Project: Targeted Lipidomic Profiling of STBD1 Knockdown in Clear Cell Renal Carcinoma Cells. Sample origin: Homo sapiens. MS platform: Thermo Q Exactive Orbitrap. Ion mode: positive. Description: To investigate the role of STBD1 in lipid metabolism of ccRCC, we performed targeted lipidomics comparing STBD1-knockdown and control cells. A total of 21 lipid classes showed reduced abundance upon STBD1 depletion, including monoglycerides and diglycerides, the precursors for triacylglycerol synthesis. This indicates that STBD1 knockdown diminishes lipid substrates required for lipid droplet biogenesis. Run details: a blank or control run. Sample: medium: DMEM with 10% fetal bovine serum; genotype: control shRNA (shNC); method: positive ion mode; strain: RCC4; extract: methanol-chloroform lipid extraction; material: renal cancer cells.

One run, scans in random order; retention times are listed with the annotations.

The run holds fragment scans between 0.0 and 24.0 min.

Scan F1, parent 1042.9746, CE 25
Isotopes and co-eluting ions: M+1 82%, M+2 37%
81.071  0.37 = C6H9+
83.086  0.11 = C6H11+
95.086  0.29 = C7H11+
97.102  0.14 = C7H13+
109.102  0.19 = C8H13+
111.117  0.15 = C8H15+
121.101  0.14 = C9H13+
123.116  0.12
147.149  0.07
190.945  0.08
197.981  0.08
265.253  0.15
293.183  0.08
487.444  0.11
603.533  0.28
631.563  0.56
633.580  0.14
649.758  0.08
659.593  0.28
661.612  0.10
687.623  0.20
715.661  0.46 = C47H87O4+
743.694  1.00 = C49H91O4+
769.703  0.12
What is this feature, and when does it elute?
Best ion formula, uncertain: C67H128NO6+. Retention 1059 s.

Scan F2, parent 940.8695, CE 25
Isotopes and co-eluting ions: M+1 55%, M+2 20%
81.071  0.11 = C6H9+
83.086  0.11 = C6H11+
85.102  1.00 = C6H13+
95.086  0.16 = C7H11+
99.117  0.12 = C7H15+
107.086  0.07 = C8H11+
109.102  0.09 = C8H13+
113.133  0.08 = C8H17+
121.101  0.05 = C9H13+
127.147  0.05
148.912  0.05
173.133  0.05 = C13H17+
175.148  0.05 = C13H19+
201.163  0.08
232.121  0.04
341.283  0.12
354.096  0.04
537.521  0.04
565.557  0.52 = C37H73O3+
580.222  0.06
639.575  0.06 = C43H75O3+
641.587  0.05
653.545  0.14
667.604  0.37 = C45H79O3+
681.586  0.06
What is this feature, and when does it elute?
C61H114NO5+; most likely C61H110O5 as [M+NH4]+. No structure assigned. Class: Glycerolipids. Confidence 0.93. Retention 1027 s.

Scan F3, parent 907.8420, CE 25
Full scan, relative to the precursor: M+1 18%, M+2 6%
81.071  0.23 = C6H9+
83.086  0.21 = C6H11+
84.089  0.07
85.102  0.07 = C6H13+
95.086  0.33 = C7H11+
96.089  0.12
97.102  0.16 = C7H13+
98.105  0.08
109.102  0.20 = C8H13+
110.105  0.10
111.117  0.07 = C8H15+
121.102  0.13 = C9H13+
123.117  0.10 = C9H15+
135.117  0.09 = C10H15+
265.252  0.10
266.255  0.10
578.522  0.15
579.526  0.28
580.528  0.17
603.532  0.07 = C34H71N2O6+
604.539  0.26
605.543  0.58 = C38H71NO4+•
606.550  0.94 = C38H72NO4+
607.557  1.00
608.561  0.74
632.566  0.08
633.574  0.19 = C40H75NO4+•
634.577  0.16
Identity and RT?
Composition C56H111N2O6+; not identified further. Another ion of the same compound would help confirm this. Confidence 0.93. Retention 1012 s.

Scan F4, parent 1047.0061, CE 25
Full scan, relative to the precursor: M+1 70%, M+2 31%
81.071  0.36 = C6H9+
83.086  0.26 = C6H11+
85.102  0.16 = C6H13+
95.086  0.61 = C7H11+
97.101  0.34 = C7H13+
109.102  0.45 = C8H13+
111.117  0.19 = C8H15+
123.117  0.31 = C9H15+
137.133  0.21 = C10H17+
239.238  0.19 = C16H31O+
261.823  0.15
309.237  0.17
479.471  0.16
490.204  0.16
577.517  0.18
605.547  0.37
614.750  0.17
633.586  0.81 = C41H77O4+
635.589  0.27
661.614  0.98 = C43H81O4+
663.631  0.73 = C43H83O4+
689.648  0.22 = C45H85O4+
691.655  0.31
717.676  0.38
719.688  0.20
745.701  0.50
747.717  0.58
773.744  1.00 = C51H97O4+
Which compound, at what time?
Composition C67H132NO6+; not identified further. Class: Glycerolipids. Confidence 0.92. Retention 1079 s.

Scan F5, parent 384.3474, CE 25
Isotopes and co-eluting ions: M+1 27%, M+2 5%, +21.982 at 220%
102.128  1.00 = C6H16N+
115.925  0.65
338.343  0.72 = C22H44NO+ (loss of CH2O2)
Identity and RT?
Composition C23H46NO3+; not identified further. Confidence 0.98. Retention 1215 s.

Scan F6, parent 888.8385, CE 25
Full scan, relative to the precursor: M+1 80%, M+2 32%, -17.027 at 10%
81.070  0.23 = C6H9+
83.086  0.56 = C6H11+
85.102  0.44 = C6H13+
97.102  0.65 = C7H13+
109.101  0.23 = C8H13+
111.117  0.22 = C8H15+
121.101  0.12 = C9H13+
197.827  0.11
285.750  0.12
408.192  0.12
550.358  0.15
563.537  0.25
589.557  1.00 = C39H73O3+
591.567  0.38
603.531  0.25
615.571  0.23
Which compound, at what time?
C57H110NO5+; most likely C57H106O5 as [M+NH4]+. No structure assigned. Class: Glycerolipids. Confidence 0.95. Retention 1020 s.

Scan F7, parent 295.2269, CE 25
95.086  0.60 = C7H11+
190.044  0.48
196.930  0.45
277.217  0.80 = C18H29O2+ (loss of H2O)
295.227  1.00 = C18H31O3+ precursor
Annotation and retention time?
Composition C18H31O3+; not identified further. Confidence 0.94. Retention 1086 s.

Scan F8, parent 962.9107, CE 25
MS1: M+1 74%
85.102  0.10 = C6H13+
102.128  1.00
Which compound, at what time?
Composition C61H120NO6+; not identified further. Class: Glycerolipids. Confidence 0.99. Retention 1013 s.

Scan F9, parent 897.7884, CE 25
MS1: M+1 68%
81.071  0.02 = C6H9+
83.086  0.01 = C6H11+
85.102  0.02 = C6H13+
95.086  0.03 = C7H11+
97.102  0.02 = C7H13+
109.102  0.02 = C8H13+
159.892  0.01
242.961  0.01
579.539  0.02 = C37H71O4+
591.538  0.03 = C38H71O4+
593.551  0.01
599.505  0.01 = C37H68NaO4+
601.519  0.02 = C37H70NaO4+
605.552  0.01
613.518  0.06 = C38H70NaO4+
615.531  0.02
619.567  0.02
627.534  0.03 = C39H72NaO4+
641.548  0.02
897.788  1.00 = C56H106NaO6+ precursor
Annotation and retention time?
C56H106NaO6+; most likely C56H106O6 as [M+Na]+. No structure assigned. Class: Glycerolipids. Confidence 0.97. Retention 1020 s.

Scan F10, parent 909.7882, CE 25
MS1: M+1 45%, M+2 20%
81.071  0.01 = C6H9+
83.086  0.01 = C6H11+
85.102  0.01 = C6H13+
95.086  0.02 = C7H11+
97.102  0.01 = C7H13+
101.081  0.02
101.088  0.05
109.102  0.01 = C8H13+
111.118  0.01 = C8H15+
121.102  0.01 = C9H13+
135.117  0.01 = C10H15+
265.253  0.01 = C18H33O+
577.519  0.03 = C35H70NaO4+
599.501  0.04
603.536  0.02
605.551  0.06 = C37H74NaO4+
625.517  0.04
627.533  0.09 = C39H72NaO4+
631.565  0.02 = C39H76NaO4+
653.549  0.02
909.789  1.00 = C57H106NaO6+ precursor
Which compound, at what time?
C57H106NaO6+; most likely C57H106O6 as [M+Na]+. No structure assigned. Class: Glycerolipids. Confidence 0.93. Retention 1010 s.

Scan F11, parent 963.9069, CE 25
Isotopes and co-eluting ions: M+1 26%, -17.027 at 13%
81.071  0.37 = C6H9+
83.086  0.39 = C6H11+
87.069  0.15
95.086  0.60 = C7H11+
97.102  0.46 = C7H13+
109.102  0.35 = C8H13+
111.118  0.19 = C8H15+
123.117  0.34 = C9H15+
139.990  0.18
230.098  0.24
550.491  0.19
578.519  0.50 = C36H68NO4+
579.528  0.84
580.530  0.53
606.548  0.21 = C38H72NO4+
607.557  0.19
608.558  0.32
661.604  0.45 = C42H79NO4+•
662.620  0.77
663.621  0.92
664.618  0.73
688.630  0.28
689.636  1.00 = C44H83NO4+•
690.635  0.68
What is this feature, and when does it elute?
Composition C60H119N2O6+; not identified further. Another ion of the same compound would help confirm this. Confidence 0.97. Retention 1038 s.

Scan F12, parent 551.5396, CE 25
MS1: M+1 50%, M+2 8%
81.071  0.28 = C6H9+
81.984  0.07
83.086  0.20 = C6H11+
85.102  1.00 = C6H13+
95.086  0.35 = C7H11+
97.102  0.12 = C7H13+
99.117  0.09 = C7H15+
109.102  0.26 = C8H13+
111.117  0.08 = C8H15+
122.975  0.07
123.117  0.13 = C9H15+
239.237  0.19
383.141  0.15
439.204  0.45
495.264  0.74
504.712  0.08
524.195  0.08
Identity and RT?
Composition C36H71O3+; not identified further. Confidence 0.97. Retention 1028 s.

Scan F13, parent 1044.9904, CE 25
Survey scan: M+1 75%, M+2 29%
81.071  0.29 = C6H9+
83.086  0.23 = C6H11+
85.102  0.13 = C6H13+
95.086  0.40 = C7H11+
97.102  0.34 = C7H13+
109.101  0.35 = C8H13+
111.117  0.22 = C8H15+
123.117  0.09 = C9H15+
135.117  0.11 = C10H15+
251.034  0.07
293.283  0.13
394.024  0.08
540.241  0.08
577.518  0.12
603.528  0.10
605.549  0.40
631.566  0.44
633.585  0.57 = C41H77O4+
659.595  0.24
661.612  0.52
689.641  0.30
713.272  0.08
715.654  0.22
717.676  0.59
743.689  0.31
745.708  1.00 = C49H93O4+
771.727  0.35 = C51H95O4+
850.970  0.10
Annotation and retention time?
Best ion formula, uncertain: C67H130NO6+. Retention 1068 s.

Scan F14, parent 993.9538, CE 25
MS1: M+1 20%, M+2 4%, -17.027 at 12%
81.070  0.54 = C6H9+
83.086  0.48 = C6H11+
85.102  0.52 = C6H13+
95.086  0.73 = C7H11+
96.089  0.29
97.102  0.46 = C7H13+
109.102  0.39 = C8H13+
116.974  0.24
123.117  0.31 = C9H15+
171.999  0.23
230.061  0.24
578.522  0.59
579.524  0.81
580.532  0.73 = C36H70NO4+
581.540  0.33
582.544  0.29
606.549  0.34
607.557  0.35
608.560  0.36
690.640  0.36
691.648  0.93
692.657  1.00 = C44H86NO4+
693.662  0.87
694.664  0.71
718.681  0.28
719.681  0.89
720.681  0.79
766.121  0.25
What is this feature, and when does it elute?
Composition C62H125N2O6+; not identified further. Another ion of the same compound would help confirm this. Confidence 0.95. Retention 1061 s.

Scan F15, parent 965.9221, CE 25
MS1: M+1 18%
81.071  0.25 = C6H9+
83.086  0.26 = C6H11+
85.102  0.24 = C6H13+
95.086  0.70 = C7H11+
96.090  0.39
97.051  0.18
97.102  0.32 = C7H13+
109.102  0.39 = C8H13+
230.034  0.20
486.815  0.20
542.107  0.18
551.502  0.23
552.501  0.25 = C34H66NO4+
578.522  0.52
579.526  0.58
580.530  0.56
582.550  0.19 = C36H72NO4+
662.614  0.25
663.620  0.38
664.625  0.49 = C42H82NO4+
665.636  0.85
666.635  0.85
690.645  0.35
691.648  0.92
692.658  1.00 = C44H86NO4+
848.377  0.19
865.347  0.25
915.595  0.21
Which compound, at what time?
Composition C60H121N2O6+; not identified further. Another ion of the same compound would help confirm this. Confidence 0.96. Retention 1051 s.

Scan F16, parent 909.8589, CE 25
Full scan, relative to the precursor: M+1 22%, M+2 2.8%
81.071  0.20 = C6H9+
82.074  0.08
83.086  0.25 = C6H11+
85.102  0.17 = C6H13+
95.086  0.35 = C7H11+
96.090  0.11
97.102  0.21 = C7H13+
98.105  0.09
109.102  0.24 = C8H13+
110.105  0.06
111.117  0.08 = C8H15+
123.117  0.07 = C9H15+
124.120  0.07
578.523  0.09
579.527  0.13
580.536  0.26
581.543  0.23
582.543  0.11
605.549  0.10 = C34H73N2O6+
606.556  0.48
607.462  0.06
607.558  1.00
608.562  0.79 = C38H74NO4+
609.573  0.41
610.578  0.31 = C38H76NO4+
634.584  0.13
635.589  0.29
636.591  0.31
What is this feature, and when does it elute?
Composition C56H113N2O6+; not identified further. Another ion of the same compound would help confirm this. Confidence 0.96. Retention 1026 s.

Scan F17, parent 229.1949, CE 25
81.071  0.04 = C6H9+
83.086  0.03 = C6H11+
93.070  0.03 = C7H9+
95.086  0.09 = C7H11+
97.101  0.02 = C7H13+
105.070  0.03 = C8H9+
107.086  0.03 = C8H11+
109.102  0.06 = C8H13+
119.086  0.05 = C9H11+
121.101  0.04 = C9H13+
123.081  0.05
133.101  0.08 = C10H13+ (loss of C7H12)
135.117  0.07 = C10H15+ (loss of C7H10)
137.060  0.02
141.092  0.03
145.102  0.03 = C11H13+ (loss of C6H12)
147.117  0.17 = C11H15+ (loss of C6H10)
151.075  0.05
159.117  0.07 = C12H15+ (loss of C5H10)
166.927  0.02
169.086  0.03
173.133  0.08 = C13H17+ (loss of C4H8)
187.097  0.02
187.148  0.03
201.165  0.03 = C15H21+ (loss of C2H4)
229.195  1.00 = C17H25+ precursor
Annotation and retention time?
Composition C17H25+; not identified further. Confidence 0.99. Retention 1009 s.
